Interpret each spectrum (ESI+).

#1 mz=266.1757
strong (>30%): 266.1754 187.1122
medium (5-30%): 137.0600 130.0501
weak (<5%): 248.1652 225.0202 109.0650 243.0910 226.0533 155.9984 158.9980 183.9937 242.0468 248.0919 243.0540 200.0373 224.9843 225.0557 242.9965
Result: Composition C15H24NO3+; not identified further. CE 15.
Assigned peaks: 266.1754 precursor | 248.1652 C15H22NO2+ (H2O lost) | 187.1122 C13H15O+ (C2H9NO2 lost) | 137.0600 C8H9O2+ (C7H15NO lost) | 130.0501 C5H8NO3+ (C10H16 lost) | 109.0650 C7H9O+ (C8H15NO2 lost)

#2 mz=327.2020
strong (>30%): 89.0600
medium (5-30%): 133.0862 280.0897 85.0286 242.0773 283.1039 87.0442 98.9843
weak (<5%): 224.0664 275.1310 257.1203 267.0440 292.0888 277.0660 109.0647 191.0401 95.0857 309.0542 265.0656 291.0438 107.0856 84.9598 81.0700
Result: C14H30O8, seen as [M+H]+; assigned to heptaethylene glycol, OCCOCCOCCOCCOCCOCCOCCO. Likely class: Organooxygen compounds. CE 40.
Chance of each structure for C14H30O8 [M+H]+: heptaethylene glycol, OCCOCCOCCOCCOCCOCCOCCO 92% | other 8%
Assigned peaks: 133.0862 C6H13O3+ from *CCOCCOCCO | 89.0600 C4H9O2+ from *CCOCCO | 87.0442 C4H7O2+ | 85.0286 C4H5O2+

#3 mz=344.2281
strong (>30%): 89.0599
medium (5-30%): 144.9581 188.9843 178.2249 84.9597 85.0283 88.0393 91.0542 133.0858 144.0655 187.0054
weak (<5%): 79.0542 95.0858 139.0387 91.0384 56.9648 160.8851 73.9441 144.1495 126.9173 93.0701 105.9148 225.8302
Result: C14H30O8, seen as [M+NH4]+; assigned to heptaethylene glycol, OCCOCCOCCOCCOCCOCCOCCO. CE 50.
Chance of each structure for C14H30O8 [M+NH4]+: heptaethylene glycol, OCCOCCOCCOCCOCCOCCOCCO 100% | other 0%
Assigned peaks: 139.0387 C7H7O3+ | 133.0858 C6H13O3+ from *CCOCCOCCO | 95.0858 C7H11+ | 91.0542 C7H7+ | 91.0384 C3H7O3+ | 89.0599 C4H9O2+ from *CCOCCO | 85.0283 C4H5O2+ | 79.0542 C6H7+

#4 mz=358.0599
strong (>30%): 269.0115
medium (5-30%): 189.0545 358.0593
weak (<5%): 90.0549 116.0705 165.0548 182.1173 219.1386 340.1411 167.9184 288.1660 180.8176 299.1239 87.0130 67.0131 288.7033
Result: Composition C14H16NO8S+; not identified further. CE 15.
Assigned peaks: 358.0593 precursor | 269.0115 C11H9O6S+ (C3H7NO2 lost) | 189.0545 C11H9O3+ (C3H7NO5S lost) | 90.0549 C3H8NO2+

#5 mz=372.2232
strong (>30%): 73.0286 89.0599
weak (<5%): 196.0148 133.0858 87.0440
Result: Likely formula C15H30O9 ([M+NH4]+, ion C15H34NO9+). CE 50.
Chance of each structure for C15H30O9 [M+NH4]+: O=C(O)CCOCCOCCOCCOCCOCCOCCO 21% | O=COCCOCCOCCOCCOCCOCCOCCO (in silico) 9% | COC(=O)COCCOCCOCCOCCOCCOCCO 5% | other 65%
Assigned peaks: 89.0599 C4H9O2+ | 73.0286 C3H5O2+

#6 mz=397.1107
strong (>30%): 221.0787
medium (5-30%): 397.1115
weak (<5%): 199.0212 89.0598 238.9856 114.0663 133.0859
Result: Likely formula C16H22O10 ([M+Na]+, ion C16H22NaO10+). CE 20.
Assigned peaks: 397.1115 precursor | 221.0787 C10H14NaO4+ (C6H8O6 lost)

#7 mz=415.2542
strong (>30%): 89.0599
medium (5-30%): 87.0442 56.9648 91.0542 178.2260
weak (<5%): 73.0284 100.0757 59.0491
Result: Composition C18H39O10+; not identified further. Likely class: Organooxygen compounds. CE 80.
Assigned peaks: 91.0542 C7H7+ | 89.0599 C4H9O2+ | 87.0442 C4H7O2+ | 73.0284 C3H5O2+

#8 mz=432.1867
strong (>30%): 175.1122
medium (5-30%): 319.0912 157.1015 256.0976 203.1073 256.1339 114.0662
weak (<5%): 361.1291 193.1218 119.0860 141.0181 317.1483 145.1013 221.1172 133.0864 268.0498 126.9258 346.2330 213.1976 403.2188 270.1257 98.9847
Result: Likely formula C19H26O10 ([M+NH4]+, ion C19H30NO10+). CE 30.
Assigned peaks: 319.0912 C12H17NO9+• | 256.1339 C16H18NO2+ (C3H12O8 lost) | 203.1073 C13H15O2+ | 175.1122 C12H15O+ | 157.1015 C12H13+

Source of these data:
Organism listed for the study: Homo sapiens
Title: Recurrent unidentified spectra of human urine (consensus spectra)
